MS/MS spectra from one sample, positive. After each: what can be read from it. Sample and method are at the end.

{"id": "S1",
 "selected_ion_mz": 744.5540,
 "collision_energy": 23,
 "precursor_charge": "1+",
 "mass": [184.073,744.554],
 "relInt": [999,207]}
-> Ion C41H79NO8P+, likely [M+H]+ of C41H78NO8P; structure open. Estimated probability 1.00. RT = 7.2 min

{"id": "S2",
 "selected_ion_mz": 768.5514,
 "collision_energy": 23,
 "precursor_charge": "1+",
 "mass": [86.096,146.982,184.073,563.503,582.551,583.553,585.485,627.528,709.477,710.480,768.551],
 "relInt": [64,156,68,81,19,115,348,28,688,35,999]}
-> Composition C41H80NNaO8P+; not identified further. Likely class: Glycerophospholipids. Estimated probability 0.91. RT = 7.2 min

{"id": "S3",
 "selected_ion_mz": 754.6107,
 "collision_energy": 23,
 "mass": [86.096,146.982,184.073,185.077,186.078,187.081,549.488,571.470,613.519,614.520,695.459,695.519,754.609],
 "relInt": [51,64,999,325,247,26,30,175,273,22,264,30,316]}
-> Unassigned. RT = 7.2 min

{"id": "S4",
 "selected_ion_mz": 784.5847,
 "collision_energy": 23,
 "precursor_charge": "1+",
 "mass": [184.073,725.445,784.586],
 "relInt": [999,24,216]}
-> Ion C44H83NO8P+, likely [M+H]+ of C44H82NO8P; structure open. Likely class: Glycerophospholipids. Estimated probability 0.95. RT = 7.3 min

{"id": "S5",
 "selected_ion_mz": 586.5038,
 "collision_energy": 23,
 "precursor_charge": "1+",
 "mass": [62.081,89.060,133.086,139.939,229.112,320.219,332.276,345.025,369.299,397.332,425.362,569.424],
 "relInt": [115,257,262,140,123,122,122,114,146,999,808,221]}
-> Ion formula probably C34H68NO6+. RT = 7.3 min

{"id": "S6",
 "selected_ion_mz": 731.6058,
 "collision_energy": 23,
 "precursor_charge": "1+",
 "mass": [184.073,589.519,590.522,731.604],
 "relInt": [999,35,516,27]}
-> Fragments are those of a sphingomyelin. Mass fits SM 36:1;O2, C41H83N2O6P, as [M+H]+. Sum composition; the individual chains are not resolved. RT = 7.3 min

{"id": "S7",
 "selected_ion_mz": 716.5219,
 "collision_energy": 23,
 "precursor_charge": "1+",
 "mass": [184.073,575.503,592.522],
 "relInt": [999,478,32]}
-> Composition C39H75NO8P+; not identified further. Estimated probability 1.00. RT = 7.3 min

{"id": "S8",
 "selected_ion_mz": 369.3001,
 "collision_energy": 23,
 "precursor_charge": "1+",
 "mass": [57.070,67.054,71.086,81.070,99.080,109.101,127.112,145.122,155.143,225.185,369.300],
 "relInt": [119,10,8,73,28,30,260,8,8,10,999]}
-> Fragment formulas: 127.112 C8H15O+, 109.101 C8H13+, 81.070 C6H9+, 57.070 C4H9+. Composition C22H41O4+; not identified further. May be an in-source fragment. Estimated probability 1.00. RT = 7.3 min

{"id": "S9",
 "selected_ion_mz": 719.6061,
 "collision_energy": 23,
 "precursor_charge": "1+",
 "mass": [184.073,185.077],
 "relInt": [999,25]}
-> Lipid SM 35:0;O2 (C40H83N2O6P, [M+H]+); chains and positions are not fixed. Estimated probability 0.98. RT = 7.3 min

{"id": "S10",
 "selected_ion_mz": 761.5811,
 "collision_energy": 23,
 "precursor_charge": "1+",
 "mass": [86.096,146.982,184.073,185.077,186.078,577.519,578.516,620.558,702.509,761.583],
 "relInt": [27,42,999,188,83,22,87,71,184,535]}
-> Composition C41H82N2O8P+; not identified further. This ion alone may not settle the call. Estimated probability 0.93. RT = 7.4 min

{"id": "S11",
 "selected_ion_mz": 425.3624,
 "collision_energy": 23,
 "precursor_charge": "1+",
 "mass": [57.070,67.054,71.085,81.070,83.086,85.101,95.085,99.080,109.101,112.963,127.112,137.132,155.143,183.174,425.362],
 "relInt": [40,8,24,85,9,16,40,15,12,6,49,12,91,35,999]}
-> Assigned ions: 155.143 C10H19O+, 127.112 C8H15O+, 81.070 C6H9+. Composition C26H49O4+; not identified further. Estimated probability 1.00. RT = 7.4 min

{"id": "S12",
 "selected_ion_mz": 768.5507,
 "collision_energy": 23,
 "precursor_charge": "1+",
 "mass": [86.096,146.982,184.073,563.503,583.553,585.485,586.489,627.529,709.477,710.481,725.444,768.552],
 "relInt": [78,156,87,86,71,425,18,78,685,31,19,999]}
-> Composition C41H80NNaO8P+; not identified further. Estimated probability 0.91. RT = 7.4 min

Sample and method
Organism or sample type: Homo sapiens
Instrument: Thermo Orbitrap Exploris 240
Study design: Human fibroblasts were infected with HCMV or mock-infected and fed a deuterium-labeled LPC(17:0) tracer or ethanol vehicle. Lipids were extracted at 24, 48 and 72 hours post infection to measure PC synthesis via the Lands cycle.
Treatment: mock infection
Material: cultured fibroblast cells
Time: 72 hours post infection
Strain: HFF-hTERT fibroblasts
Dataset: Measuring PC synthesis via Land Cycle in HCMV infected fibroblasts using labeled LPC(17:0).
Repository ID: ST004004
